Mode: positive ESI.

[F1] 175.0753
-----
81.070  25
91.054  42 [C7H7+ (loss of C4H4O2)]
95.086  24
105.070  75 [C8H9+ (loss of C3H2O2)]
119.086  231 [C9H11+ (loss of C2O2)]
129.070  30 [C10H9+ (loss of CH2O2)]
132.081  33
133.084  21
133.102  89
147.081  97 [C10H11O+ (loss of CO)]
147.117  44
175.076  999 [C11H11O2+ precursor]
-----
Composition C11H11O2+; not identified further. RT = 4.6 min

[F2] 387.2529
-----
81.070  148 [C6H9+]
95.086  172 [C7H11+]
119.086  159 [C9H11+]
133.101  184 [C10H13+]
145.101  185 [C11H13+]
157.101  203 [C12H13+]
209.132  147 [C16H17+]
213.164  180 [C16H21+]
286.192  171
333.220  171 [C24H29O+ (loss of 3 H2O)]
351.232  542 [C24H31O2+ (loss of 2 H2O)]
364.163  185
369.243  656 [C24H33O3+ (loss of H2O)]
387.253  999 [C24H35O4+ precursor]
-----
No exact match. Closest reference: Gitoxigenin, CC12CCC(O)CC1CCC1C2CCC2(C)C(C3=CC(=O)OC3)C(O)CC12O ([M+H-H2O]+ 373.2373), shifted by +14.0157 (+CH2). (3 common, 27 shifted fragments) Ion formula C24H35O4+. The link is tentative. RT = 4.1 min

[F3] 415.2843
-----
69.070  62 [C5H9+]
81.070  65 [C6H9+]
83.086  48 [C6H11+]
95.085  88 [C7H11+]
109.101  65 [C8H13+]
121.101  47 [C9H13+]
149.096  64 [C10H13O+]
165.091  539 [C10H13O2+]
166.094  50
189.091  111 [C12H13O2+]
203.107  555 [C13H15O2+]
217.122  64 [C14H17O2+]
397.273  48 [C26H37O3+ (loss of H2O)]
415.284  999 [C26H39O4+ precursor]
-----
Tentative composition C26H39O4+. RT = 6.1 min

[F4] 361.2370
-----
95.086  70 [C7H11+]
107.086  77 [C8H11+]
121.101  80 [C9H13+]
133.101  64 [C10H13+]
145.101  73 [C11H13+]
147.117  104 [C11H15+]
175.112  89 [C12H15O+]
251.180  71
269.190  226 [C19H25O+ (loss of C3H8O3)]
297.221  205 [C21H29O+ (loss of CH2O2 + H2O)]
315.232  63 [C21H31O2+ (loss of CH2O2)]
325.215  129 [C22H29O2+ (loss of 2 H2O)]
343.227  141 [C22H31O3+ (loss of H2O)]
361.237  999 [C22H33O4+ precursor]
-----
Level 3: related to the [M+H-H2O]+ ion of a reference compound, CC1(C(=O)O)CCCC2(C)C1CCC13CC(CCC21)C1(CO)OC31, with +C2H4O (+44.0262 Da). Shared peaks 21, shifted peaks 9. That gives C22H33O4+. The link is tentative. RT = 4.3 min

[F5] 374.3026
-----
60.943  60
90.977  135
151.076  818 [C9H11O2+]
291.252  71
374.305  999 [C22H41NNaO2+ precursor]
-----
Composition C22H41NNaO2+; not identified further. This ion alone may not settle the call. RT = 7.6 min

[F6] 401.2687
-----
95.086  422 [C7H11+]
107.086  224 [C8H11+]
119.086  338 [C9H11+]
143.086  216 [C11H11+]
145.101  350 [C11H13+]
157.101  227 [C12H13+]
169.101  218 [C13H13+]
171.117  365 [C13H15+]
173.133  257 [C13H17+]
199.148  433 [C15H19+]
303.196  334 [C19H27O3+ (loss of C6H10O)]
365.248  668 [C25H33O2+ (loss of 2 H2O)]
383.260  999 [C25H35O3+ (loss of H2O)]
401.271  853 [C25H37O4+ precursor]
-----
Composition C25H37O4+; not identified further. RT = 3.7 min

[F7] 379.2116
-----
81.070  61 [C6H9+]
107.085  62 [C8H11+]
109.101  61 [C8H13+]
165.018  96 [C8H5O4+]
179.070  999 [C10H11O3+]
183.030  82 [C8H7O5+]
252.062  62
273.077  92
285.076  248
322.032  56
325.181  80 [C21H25O3+ (loss of 3 H2O)]
333.207  80 [C20H29O4+ (loss of CH2O2)]
343.191  255 [C21H27O4+ (loss of 2 H2O)]
361.201  231 [C21H29O5+ (loss of H2O)]
-----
Composition C21H31O6+; not identified further. RT = 5.3 min

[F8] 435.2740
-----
95.086  347 [C7H11+]
107.086  594 [C8H11+]
119.086  421 [C9H11+]
121.065  356 [C8H9O+]
145.101  435 [C11H13+]
159.117  438 [C12H15+]
175.112  806 [C12H15O+]
189.128  348 [C13H17O+]
205.123  524 [C13H17O2+]
221.154  432
363.233  594 [C25H31O2+ (loss of H8O4)]
381.243  778 [C25H33O3+ (loss of 3 H2O)]
399.252  999 [C25H35O4+ (loss of 2 H2O)]
417.264  737 [C25H37O5+ (loss of H2O)]
-----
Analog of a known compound (CC(CCC(=O)O)C1CCC2C3C(=O)C(O)C4CC(O)CCC4(C)C3CCC12C); mass difference +27.9949, +CO. (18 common, 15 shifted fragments) Formula C25H38O6, [M+H]+. The scaffold is a hypothesis. RT = 3.8 min

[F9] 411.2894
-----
81.070  253
95.086  226 [C7H11+]
107.086  181 [C8H11+]
109.102  182 [C8H13+]
131.086  129 [C10H11+]
135.117  138 [C10H15+]
145.101  144 [C11H13+]
157.101  455 [C12H13+]
159.117  287 [C12H15+]
197.133  140 [C15H17+]
211.149  163 [C16H19+]
239.180  140 [C18H23+]
393.279  241 [C27H37O2+ (loss of H2O)]
411.289  999 [C27H39O3+ precursor]
-----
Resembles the [M+H-2H2O]+ spectrum of a known compound (CC(CCC(O)C(C)C(=O)O)C1CCC2C3C(O)CC4CC(O)CCC4(C)C3CCC12C, m/z 415.3207); the precursor differs by -H4. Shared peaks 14, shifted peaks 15. That gives C27H39O3+. The formula is firmer than the structure. RT = 4.0 min

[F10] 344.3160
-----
74.060  674 [C3H8NO+]
81.009  38
81.070  37
92.071  999 [C3H10NO2+]
326.305  627 [C20H40NO2+ (loss of H2O)]
327.309  59
344.316  187 [C20H42NO3+ precursor]
-----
Likely formula C20H41NO3 ([M+H]+, ion C20H42NO3+). RT = 7.1 min

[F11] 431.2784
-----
95.086  769 [C7H11+]
101.060  549
107.085  999 [C8H11+]
109.101  650 [C8H13+]
121.101  727 [C9H13+]
145.102  496 [C11H13+]
147.117  634 [C11H15+]
153.091  923 [C9H13O2+]
159.117  587 [C12H15+]
185.133  743 [C14H17+]
199.148  731 [C15H19+]
395.254  562
413.269  615 [C26H37O4+ (loss of H2O)]
413.307  658
-----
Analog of 9-acetyl-17-hydroxy-10,14-dimethyl-20-oxahexacyclo[11.9.0.0<2,10>.0<4,9>.0<14, 19>.0<19,21>]docosane (CC(=O)C12CCCCC1CC1C3CC4OC45CC(O)CCC5(C)C3CCC12C); mass difference +43.9898, +CO2. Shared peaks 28, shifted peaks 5. That gives C26H38O5 ([M+H]+). Treat the relationship as a lead only. RT = 4.4 min

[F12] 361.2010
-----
81.070  278 [C6H9+]
107.086  249 [C8H11+]
109.101  279 [C8H13+]
123.117  407 [C9H15+]
135.081  487 [C9H11O+]
165.091  366 [C10H13O2+]
175.076  704 [C11H11O2+]
177.091  282 [C11H13O2+]
189.091  400 [C12H13O2+]
191.070  999 [C11H11O3+]
191.106  329 [C12H15O2+]
203.107  296 [C13H15O2+]
343.191  296 [C21H27O4+ (loss of H2O)]
361.200  400 [C21H29O5+ precursor]
-----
Composition C21H29O5+; not identified further. RT = 4.6 min

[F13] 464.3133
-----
69.070  38
81.070  58 [C6H9+]
83.086  42 [C6H11+]
84.081  44 [C5H10N+]
95.086  117 [C7H11+]
109.102  41 [C8H13+]
121.102  34
173.022  51 [C3H10O6P+]
292.300  999 [C20H38N+]
293.303  42
310.310  627 [C20H40NO+]
390.279  47 [C20H41NO4P+ (loss of C3H6O2)]
446.301  266 [C23H45NO5P+ (loss of H2O)]
464.317  301 [C23H47NO6P+ precursor]
-----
Likely formula C23H46NO6P ([M+H]+, ion C23H47NO6P+). Likely class: Glycerophospholipids. RT = 6.5 min.
Ranked candidates for C23H46NO6P [M+H]+: CCCCCC=CCC=CCCCCCCCCNCCOP(=O)(O)OCC(O)CO (in silico), p=13%; something else, p=87%

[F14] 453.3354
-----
95.086  313 [C7H11+]
109.101  458 [C8H13+]
119.086  354 [C9H11+]
121.101  329 [C9H13+]
133.101  448 [C10H13+]
145.101  370 [C11H13+]
147.117  398 [C11H15+]
159.118  328 [C12H15+]
161.133  434 [C12H17+]
163.149  316 [C12H19+]
187.147  394 [C14H19+]
189.164  869 [C14H21+]
201.164  999 [C15H21+]
219.176  357 [C15H23O+]
-----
Composition C30H45O3+; not identified further. Likely class: Prenol lipids. RT = 5.3 min.
Ranked candidates: CC1CCC23CCC4(C)C5(C)CCC6C(C)(C)C(=O)CCC6(C)C5C=CC4(OC2=O)C3C1C as [M+H]+, p=6%; C=C(C)C1CCC2(C(=O)O)CCC3(C)C(CCC4C5(C)CCC(=O)C(C)(C)C5C(O)CC43C)C12 as [M+H-H2O]+, p=4%; Wilforlide B, CC12CC(OC1=O)C1(C)CCC3(C)C(=CCC4C5(C)CCC(=O)C(C)(C)C5CCC43C)C1C2 as [M+H]+, p=3%; something else, p=87%

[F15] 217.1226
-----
91.055  62 [C7H7+]
105.070  50 [C8H9+]
129.070  166 [C10H9+ (loss of C4H8O2)]
131.085  79 [C10H11+ (loss of C4H6O2)]
133.065  394 [C9H9O+ (loss of C5H8O)]
135.081  43 [C9H11O+ (loss of C5H6O)]
142.077  44
143.086  162 [C11H11+ (loss of C3H6O2)]
157.102  311 [C12H13+ (loss of C2H4O2)]
171.117  610 [C13H15+ (loss of CH2O2)]
175.111  45 [C12H15O+ (loss of C2H2O)]
189.127  173 [C13H17O+ (loss of CO)]
199.112  286 [C14H15O+ (loss of H2O)]
217.123  999 [C14H17O2+ precursor]
-----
Composition C14H17O2+; not identified further. RT = 3.6 min

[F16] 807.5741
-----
413.266  77 [C24H38NaO4+]
414.270  117
415.282  999 [C24H40NaO4+]
416.286  108
433.293  37
-----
Composition C48H80NaO8+; not identified further. Likely class: Steroids and steroid derivatives. RT = 5.8 min

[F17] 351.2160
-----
93.070  139 [C7H9+]
95.086  190 [C7H11+]
107.086  191 [C8H11+]
209.134  153
239.179  138 [C18H23+]
251.180  210 [C19H23+]
257.190  435 [C18H25O+ (loss of C2H6O4)]
269.190  678 [C19H25O+ (loss of CH6O4)]
287.201  335 [C19H27O2+ (loss of CH2O2 + H2O)]
303.195  952 [C19H27O3+ (loss of CH4O2)]
304.199  119
315.195  383 [C20H27O3+ (loss of 2 H2O)]
333.206  935 [C20H29O4+ (loss of H2O)]
351.216  999 [C20H31O5+ precursor]
-----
Composition C20H31O5+; not identified further. Likely class: Prenol lipids. RT = 4.0 min

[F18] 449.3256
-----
69.071  140 [C5H9+]
81.070  203 [C6H9+]
83.086  283 [C6H11+]
93.070  164 [C7H9+]
95.086  224 [C7H11+]
107.086  152 [C8H11+]
109.102  106 [C8H13+]
111.081  117 [C7H11O+]
121.102  138 [C9H13+]
149.133  308 [C11H17+]
167.144  64 [C11H19O+]
263.164  235 [C16H23O3+]
431.316  999 [C27H43O4+ (loss of H2O)]
432.319  154
-----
Composition C27H45O5+; not identified further. RT = 6.2 min

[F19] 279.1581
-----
67.055  58 [C5H7+]
81.070  172 [C6H9+]
93.070  60 [C7H9+]
95.086  90 [C7H11+]
107.086  67 [C8H11+]
121.065  76 [C8H9O+]
131.086  81 [C10H11+]
135.080  57 [C9H11O+]
163.076  72 [C10H11O2+]
173.096  65 [C12H13O+]
215.144  75 [C15H19O+ (loss of CH2O2 + H2O)]
233.155  58 [C15H21O2+ (loss of CH2O2)]
261.149  323 [C16H21O3+ (loss of H2O)]
279.158  999 [C16H23O4+ precursor]
-----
Composition C16H23O4+; not identified further. RT = 3.7 min

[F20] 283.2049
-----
85.065  146 [C5H9O+]
119.085  150 [C9H11+]
131.085  567 [C10H11+]
143.086  271 [C11H11+]
145.101  350 [C11H13+]
157.101  250 [C12H13+]
169.102  126 [C13H13+]
183.117  254 [C14H15+]
195.117  137 [C15H15+ (loss of C5H12O)]
209.133  343 [C16H17+ (loss of C4H10O)]
223.149  128 [C17H19+ (loss of C3H8O)]
237.164  653 [C18H21+ (loss of C2H6O)]
265.195  258 [C20H25+ (loss of H2O)]
283.206  999 [C20H27O+ precursor]
-----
Composition C20H27O+; not identified further. RT = 4.3 min

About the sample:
Organism or sample type: Rattus norvegicus
Mass spectrometer: Q Exactive
Preparation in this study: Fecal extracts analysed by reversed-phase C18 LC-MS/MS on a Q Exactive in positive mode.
Sample metadata: material: feces; treatment: control diet; setting: normal light-dark cycle
Title: ONR Primary - Rat - fecal
